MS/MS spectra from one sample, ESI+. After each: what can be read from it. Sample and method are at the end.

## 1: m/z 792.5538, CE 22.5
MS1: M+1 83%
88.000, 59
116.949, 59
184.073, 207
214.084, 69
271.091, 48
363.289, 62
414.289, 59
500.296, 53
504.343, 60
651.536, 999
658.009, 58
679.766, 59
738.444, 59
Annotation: Peaks explained: 363.289 C23H39O3+, 214.084 C6H17NO5P+, 184.073 C5H15NO4P+. Ion formula C45H79NO8P+; adduct and structure open. Class: Glycerophospholipids. Retention 522 s.

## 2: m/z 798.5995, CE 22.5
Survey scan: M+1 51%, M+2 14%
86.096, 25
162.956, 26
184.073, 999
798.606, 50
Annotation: Best ion formula, uncertain: C45H85NO8P+. Retention 522 s.

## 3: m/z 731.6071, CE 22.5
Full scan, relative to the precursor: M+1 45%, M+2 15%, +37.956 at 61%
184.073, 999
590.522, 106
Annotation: Ion formula C41H84N2O6P+; adduct and structure open. Class: Sphingolipids. Retention 522 s.

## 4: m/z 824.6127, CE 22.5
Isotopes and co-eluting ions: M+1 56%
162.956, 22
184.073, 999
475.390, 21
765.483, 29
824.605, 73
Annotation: Ion formula C47H87NO8P+; adduct and structure open. Class: Glycerophospholipids. Retention 523 s.

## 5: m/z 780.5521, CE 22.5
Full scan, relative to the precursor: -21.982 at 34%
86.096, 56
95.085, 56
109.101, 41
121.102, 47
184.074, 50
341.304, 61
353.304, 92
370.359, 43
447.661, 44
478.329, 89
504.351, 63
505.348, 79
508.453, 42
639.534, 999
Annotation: Fragment formulas: 478.329 C24H49NO6P+, 353.304 C22H41O3+, 341.304 C21H41O3+. Ion formula C44H79NO8P+; adduct and structure open. Class: Glycerophospholipids. Retention 525 s.

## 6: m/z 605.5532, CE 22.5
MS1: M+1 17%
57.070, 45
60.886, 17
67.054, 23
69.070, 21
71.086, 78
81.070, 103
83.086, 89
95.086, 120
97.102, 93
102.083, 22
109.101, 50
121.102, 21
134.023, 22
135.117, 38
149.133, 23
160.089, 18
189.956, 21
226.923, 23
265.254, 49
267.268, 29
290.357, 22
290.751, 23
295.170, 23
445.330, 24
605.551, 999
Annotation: Peaks explained: 109.101 C8H13+, 97.102 C7H13+, 95.086 C7H11+, 83.086 C6H11+, 81.070 C6H9+, 71.086 C5H11+. Ion formula C39H73O4+; adduct and structure open. Class: Glycerolipids. Retention 526 s.

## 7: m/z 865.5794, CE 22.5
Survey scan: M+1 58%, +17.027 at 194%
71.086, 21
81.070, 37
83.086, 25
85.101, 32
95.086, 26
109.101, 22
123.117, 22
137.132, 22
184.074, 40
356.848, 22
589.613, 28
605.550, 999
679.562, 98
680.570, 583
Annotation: Fragment formulas: 679.562 C38H80O7P+, 605.550 C39H73O4+. Ion C45H86O13P+, likely [M+H]+ of C45H85O13P; structure open. Class: Glycerophospholipids. Retention 526 s.

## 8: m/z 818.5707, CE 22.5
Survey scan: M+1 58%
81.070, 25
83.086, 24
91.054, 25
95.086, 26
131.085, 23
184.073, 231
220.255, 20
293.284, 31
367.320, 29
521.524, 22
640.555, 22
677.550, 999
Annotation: Ion formula C47H81NO8P+; adduct and structure open. Class: Glycerophospholipids. Retention 526 s.

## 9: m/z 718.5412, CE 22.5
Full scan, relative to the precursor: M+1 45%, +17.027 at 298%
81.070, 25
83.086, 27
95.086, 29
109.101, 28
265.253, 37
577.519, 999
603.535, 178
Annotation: Level 3: PE 34:1 | C39H76NO8P | [M+H]+. Retention 527 s.

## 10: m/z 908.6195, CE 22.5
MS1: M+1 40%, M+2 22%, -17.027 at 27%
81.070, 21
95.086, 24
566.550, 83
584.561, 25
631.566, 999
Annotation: Fragments: 631.566 C41H75O4+, 566.550 C36H72NO3+. phosphatidylinositol; PI 38:2; C47H87O13P; [M+NH4]+. Retention 527 s.

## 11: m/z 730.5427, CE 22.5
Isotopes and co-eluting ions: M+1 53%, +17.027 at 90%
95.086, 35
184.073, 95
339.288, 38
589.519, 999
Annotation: Peaks explained: 589.519 C38H69O4+, 184.073 C5H15NO4P+. Ion formula C40H77NO8P+; adduct and structure open. Class: Glycerophospholipids. Retention 529 s.

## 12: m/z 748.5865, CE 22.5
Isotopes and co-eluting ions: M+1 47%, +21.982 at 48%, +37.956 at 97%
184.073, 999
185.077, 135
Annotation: Ion C41H83NO8P+, likely [M+H]+ of C41H82NO8P; structure open. Class: Glycerophospholipids. Retention 530 s.

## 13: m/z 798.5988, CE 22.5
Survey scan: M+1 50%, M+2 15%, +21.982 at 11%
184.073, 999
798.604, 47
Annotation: Best ion formula, uncertain: C45H85NO8P+. Retention 531 s.

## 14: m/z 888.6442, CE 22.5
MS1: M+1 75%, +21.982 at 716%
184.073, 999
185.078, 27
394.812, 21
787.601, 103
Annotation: Lipid: PC 44:7 (C52H90NO8P, [M+H]+). Retention 531 s.

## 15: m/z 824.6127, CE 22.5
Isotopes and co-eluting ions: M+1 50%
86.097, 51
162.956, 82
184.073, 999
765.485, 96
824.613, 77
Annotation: Fragment formulas: 184.073 C5H15NO4P+, 86.097 C5H12N+. Ion C47H87NO8P+, likely [M+H]+ of C47H86NO8P; structure open. Class: Glycerophospholipids. Retention 532 s.

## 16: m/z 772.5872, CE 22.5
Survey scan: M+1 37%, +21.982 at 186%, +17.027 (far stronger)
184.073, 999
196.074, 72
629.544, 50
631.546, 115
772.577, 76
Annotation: Fragments: 196.074 C6H15NO4P+, 184.073 C5H15NO4P+. Ion formula C43H83NO8P+; adduct and structure open. Class: Glycerophospholipids. Retention 532 s.

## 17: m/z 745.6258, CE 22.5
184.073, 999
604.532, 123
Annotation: Ion C42H86N2O6P+, likely [M+H]+ of C42H85N2O6P; structure open. Retention 532 s.

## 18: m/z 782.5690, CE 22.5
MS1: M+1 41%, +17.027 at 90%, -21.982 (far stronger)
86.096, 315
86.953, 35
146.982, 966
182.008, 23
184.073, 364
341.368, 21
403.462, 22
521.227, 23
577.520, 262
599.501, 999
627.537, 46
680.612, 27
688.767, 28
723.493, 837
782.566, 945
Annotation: Main product ions: 723.493 C39H73NaO8P+, 627.537 C41H71O4+, 146.982 C2H5NaO4P+, 86.096 C5H12N+. [M+Na]+ of PC 34:1, C42H82NO8P. Retention 533 s.

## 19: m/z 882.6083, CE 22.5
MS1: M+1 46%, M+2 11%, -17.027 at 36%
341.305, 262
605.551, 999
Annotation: Fragment formulas: 605.551 C39H73O4+, 341.305 C21H41O3+. Lipid: PI 36:1 (C45H85O13P, [M+NH4]+). Only the total of carbons and double bonds is known. Retention 533 s.

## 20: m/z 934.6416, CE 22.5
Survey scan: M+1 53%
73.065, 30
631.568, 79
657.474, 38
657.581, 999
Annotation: Assigned ions: 657.581 C43H77O4+, 631.568 C41H75O4+. PI 40:3, C49H89O13P, [M+NH4]+; phosphatidylinositol by its class-specific fragments. Retention 533 s.

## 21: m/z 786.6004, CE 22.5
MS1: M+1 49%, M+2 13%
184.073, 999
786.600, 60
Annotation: Ion formula C44H85NO8P+; adduct and structure open. Class: Glycerophospholipids. Retention 534 s.

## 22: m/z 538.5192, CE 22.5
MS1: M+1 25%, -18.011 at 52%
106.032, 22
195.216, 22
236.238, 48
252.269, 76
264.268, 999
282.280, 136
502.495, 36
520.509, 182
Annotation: Peaks explained: 520.509 C34H66NO2+, 282.280 C18H36NO+, 264.268 C18H34N+. Lipid: Cer 18:1;O2/16:0 (C34H67NO3, [M+H]+). Retention 536 s.

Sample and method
Organism: Homo sapiens
MS platform: Thermo Q Exactive Orbitrap
Time: 24 h
Method: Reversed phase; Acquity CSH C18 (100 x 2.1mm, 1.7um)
Material: HepG2 cells
Strain: HepG2
Treatment: desaturase inhibitor
Dataset: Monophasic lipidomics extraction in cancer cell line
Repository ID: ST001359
